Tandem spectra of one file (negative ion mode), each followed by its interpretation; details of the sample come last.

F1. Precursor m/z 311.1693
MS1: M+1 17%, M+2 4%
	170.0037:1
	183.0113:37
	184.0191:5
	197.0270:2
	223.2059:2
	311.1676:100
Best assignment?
Composition C17H27O3S-; not identified further. Estimated probability 1.00. Eluted at 594 s. Energy setting: 35.
Peak formulas, by exact mass: 183.0113 C8H7O3S- | 184.0191 C8H8O3S-• | 197.0270 C9H9O3S- | 223.2059 C15H27O- loss of C2O2S | 311.1676 C17H27O3S- precursor

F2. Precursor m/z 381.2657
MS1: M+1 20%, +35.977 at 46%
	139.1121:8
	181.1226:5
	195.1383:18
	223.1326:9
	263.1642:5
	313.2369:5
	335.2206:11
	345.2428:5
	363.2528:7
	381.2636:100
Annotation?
Ion C22H37O5-, likely [M-H]- of C22H38O5; structure open. Estimated probability 0.98. Eluted at 595 s. Energy setting: 35.
Peak formulas, by exact mass: 139.1121 C9H15O- | 181.1226 C11H17O2- | 195.1383 C12H19O2- | 223.1326 C13H19O3- | 263.1642 C16H23O3- | 313.2369 C18H33O4- loss of C4H4O | 335.2206 C20H31O4- loss of C2H6O | 345.2428 C22H33O3- loss of 2 H2O | 363.2528 C22H35O4- loss of H2O | 381.2636 C22H37O5- precursor

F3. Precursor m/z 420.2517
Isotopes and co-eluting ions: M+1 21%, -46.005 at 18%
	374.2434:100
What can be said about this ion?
Composition C22H34N3O5-; not identified further. Estimated probability 0.93. Eluted at 597 s. Energy setting: 35.
Peak formulas, by exact mass: 374.2434 C21H32N3O3- loss of CH2O2

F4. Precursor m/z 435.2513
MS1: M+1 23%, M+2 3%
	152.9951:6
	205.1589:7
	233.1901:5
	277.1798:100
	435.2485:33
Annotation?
Ion C23H35N2O6-, likely [M-H]- of C23H36N2O6; structure open. Class: Carboxylic acids and derivatives. Estimated probability 0.97. Eluted at 597 s. Energy setting: 35.
Structure candidates for C23H36N2O6 [M-H]-, most likely first: CC(C)(C)c1cc(CCC(=O)OCCNC(=O)C(=O)NCCO)cc(C(C)(C)C)c1O (in silico) (0.21) | other (0.79)
Peak formulas, by exact mass: 205.1589 C14H21O- | 233.1901 C16H25O- | 277.1798 C17H25O3- | 435.2485 C23H35N2O6- precursor

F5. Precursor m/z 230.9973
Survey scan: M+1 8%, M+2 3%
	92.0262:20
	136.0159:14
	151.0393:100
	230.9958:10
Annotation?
Ion C8H7O6S-, likely [M-H]- of C8H8O6S; structure open. Estimated probability 1.00. Eluted at 598 s. Energy setting: 35.
Structure candidates for C8H8O6S [M-H]-, most likely first: methyl-4-hydroxybenzoate O-sulfate, COC(=O)c1ccc(OS(=O)(=O)O)cc1 (0.49) | Vanillin-4-sulfate, COc1cc(C=O)ccc1OS(=O)(=O)O (0.04) | COC(=O)c1cccc(OS(=O)(=O)O)c1 (in silico) (0.03) | other (0.44)
Peak formulas, by exact mass: 92.0262 C6H4O-• | 136.0159 C7H4O3-• | 151.0393 C8H7O3- loss of SO3 | 230.9958 C8H7O6S- precursor

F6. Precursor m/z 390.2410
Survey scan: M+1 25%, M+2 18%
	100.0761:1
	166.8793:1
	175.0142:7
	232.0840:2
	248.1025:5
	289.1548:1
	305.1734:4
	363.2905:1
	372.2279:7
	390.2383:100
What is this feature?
Ion C21H32N3O4-, likely [M-H]- of C21H33N3O4; structure open. Estimated probability 0.91. Eluted at 598 s. Energy setting: 35.
Structure candidates for C21H33N3O4 [M-H]-, most likely first: CC(C)(C)C(=O)Nc1cc(NC(=O)C(C)(C)C)c(O)c(NC(=O)C(C)(C)C)c1 (in silico) (0.14) | CC(C)(C)NC(=O)c1cc(NC(=O)C(C)(C)C)c(O)c(NC(=O)C(C)(C)C)c1 (0.06) | CC(C)(C)NC(=O)c1cc(NC(=O)C(C)(C)C)cc(NC(=O)C(C)(C)C)c1O (0.03) | other (0.77)
Peak formulas, by exact mass: 100.0761 C5H10NO- | 232.0840 C12H12N2O3-• | 248.1025 C12H14N3O3- | 289.1548 C16H21N2O3- | 305.1734 C18H25O4- loss of C3H7N3 | 372.2279 C21H30N3O3- loss of H2O | 390.2383 C21H32N3O4- precursor

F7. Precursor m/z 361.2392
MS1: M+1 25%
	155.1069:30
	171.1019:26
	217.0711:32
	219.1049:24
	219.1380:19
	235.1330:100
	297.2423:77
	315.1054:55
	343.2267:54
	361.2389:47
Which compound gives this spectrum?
Composition C22H33O4-; not identified further. Estimated probability 0.99. Eluted at 603 s. Energy setting: 35.
Structure candidates for C22H34O4 [M-H]-, most likely first: O=C(O)CCCCCCC1C(=O)C=CC1C=CC(O)CC1CCCCC1 (0.23) | CC#CCC(C)(C)C(O)C=CC1CCC(=O)C1CCCCCCC(=O)O (0.05) | O=C(O)CCCC=CCC1C2CCC(O2)C1C=CC(O)C1CCCCC1 (0.03) | other (0.69)
Peak formulas, by exact mass: 155.1069 C9H15O2- | 171.1019 C9H15O3- | 219.1380 C14H19O2- | 235.1330 C14H19O3- | 343.2267 C22H31O3- loss of H2O | 361.2389 C22H33O4- precursor

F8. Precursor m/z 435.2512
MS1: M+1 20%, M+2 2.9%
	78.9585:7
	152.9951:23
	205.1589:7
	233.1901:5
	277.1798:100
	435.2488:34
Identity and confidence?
Ion C23H35N2O6-, likely [M-H]- of C23H36N2O6; structure open. Estimated probability 0.97. Eluted at 603 s. Energy setting: 35.
Structure candidates for C23H36N2O6 [M-H]-, most likely first: CC(C)(C)c1cc(CCC(=O)OCCNC(=O)C(=O)NCCO)cc(C(C)(C)C)c1O (in silico) (0.21) | other (0.79)
Peak formulas, by exact mass: 205.1589 C14H21O- | 233.1901 C16H25O- | 277.1798 C17H25O3- | 435.2488 C23H35N2O6- precursor

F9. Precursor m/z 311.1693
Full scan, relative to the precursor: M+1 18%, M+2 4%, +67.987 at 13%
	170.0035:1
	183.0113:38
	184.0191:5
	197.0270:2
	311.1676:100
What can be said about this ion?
Composition C17H27O3S-; not identified further. Estimated probability 1.00. Eluted at 605 s. Energy setting: 35.
Peak formulas, by exact mass: 183.0113 C8H7O3S- | 184.0191 C8H8O3S-• | 197.0270 C9H9O3S- | 311.1676 C17H27O3S- precursor

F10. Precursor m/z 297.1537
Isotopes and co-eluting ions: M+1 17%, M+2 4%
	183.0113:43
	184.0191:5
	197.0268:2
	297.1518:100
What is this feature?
Ion C16H25O3S-, likely [M-H]- of C16H26O3S; structure open. Estimated probability 1.00. Eluted at 606 s. Energy setting: 35.
Structure candidates for C16H26O3S [M-H]-, most likely first: 4-decan-3-ylbenzenesulfonic acid, CCCCCCCC(CC)c1ccc(S(=O)(=O)O)cc1 (0.19) | 4-decan-2-ylbenzenesulfonic acid, CCCCCCCCC(C)c1ccc(S(=O)(=O)O)cc1 (0.07) | 4-decylbenzenesulfonic acid, CCCCCCCCCCc1ccc(S(=O)(=O)O)cc1 (0.05) | 4-decan-5-ylbenzenesulfonic acid, CCCCCC(CCCC)c1ccc(S(=O)(=O)O)cc1 (0.04) | C10-LAS, CCCCCCC(CCC)c1ccc(S(=O)(=O)O)cc1 (0.04) | other (0.61)
Peak formulas, by exact mass: 183.0113 C8H7O3S- | 184.0191 C8H8O3S-• | 197.0268 C9H9O3S- | 297.1518 C16H25O3S- precursor

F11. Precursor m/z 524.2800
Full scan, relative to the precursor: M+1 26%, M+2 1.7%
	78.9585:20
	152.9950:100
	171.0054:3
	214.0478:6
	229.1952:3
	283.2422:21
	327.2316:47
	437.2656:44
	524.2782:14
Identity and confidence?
LPE 22:6, C27H44NO7P, [M-H]-; lysophosphatidylethanolamine by its class-specific fragments. Eluted at 607 s. Energy setting: 35.
Peak formulas, by exact mass: 78.9585 O3P- | 152.9950 C3H6O5P- | 214.0478 C5H13NO6P- | 283.2422 C21H31- | 327.2316 C22H31O2- | 524.2782 C27H43NO7P- precursor

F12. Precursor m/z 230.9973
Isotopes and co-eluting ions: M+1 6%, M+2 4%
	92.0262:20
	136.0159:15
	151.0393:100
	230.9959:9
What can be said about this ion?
Ion C8H7O6S-, likely [M-H]- of C8H8O6S; structure open. Estimated probability 1.00. Eluted at 608 s. Energy setting: 35.
Structure candidates for C8H8O6S [M-H]-, most likely first: methyl-4-hydroxybenzoate O-sulfate, COC(=O)c1ccc(OS(=O)(=O)O)cc1 (0.49) | Vanillin-4-sulfate, COc1cc(C=O)ccc1OS(=O)(=O)O (0.04) | COC(=O)c1cccc(OS(=O)(=O)O)c1 (in silico) (0.03) | other (0.44)
Peak formulas, by exact mass: 92.0262 C6H4O-• | 136.0159 C7H4O3-• | 151.0393 C8H7O3- loss of SO3 | 230.9959 C8H7O6S- precursor

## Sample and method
Organism: Homo sapiens
MS platform: Thermo Fusion Tribrid Orbitrap
Preparation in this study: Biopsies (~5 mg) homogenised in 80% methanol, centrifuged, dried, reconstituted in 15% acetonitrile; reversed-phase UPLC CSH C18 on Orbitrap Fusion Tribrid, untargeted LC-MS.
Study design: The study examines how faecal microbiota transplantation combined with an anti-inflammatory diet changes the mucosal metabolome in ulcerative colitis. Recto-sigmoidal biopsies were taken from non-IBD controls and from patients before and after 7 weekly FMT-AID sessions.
Treatment: after FMT-AID
Clinical group: ulcerative colitis
Material: colon biopsy
Run details: factor: Post-FMT
Study: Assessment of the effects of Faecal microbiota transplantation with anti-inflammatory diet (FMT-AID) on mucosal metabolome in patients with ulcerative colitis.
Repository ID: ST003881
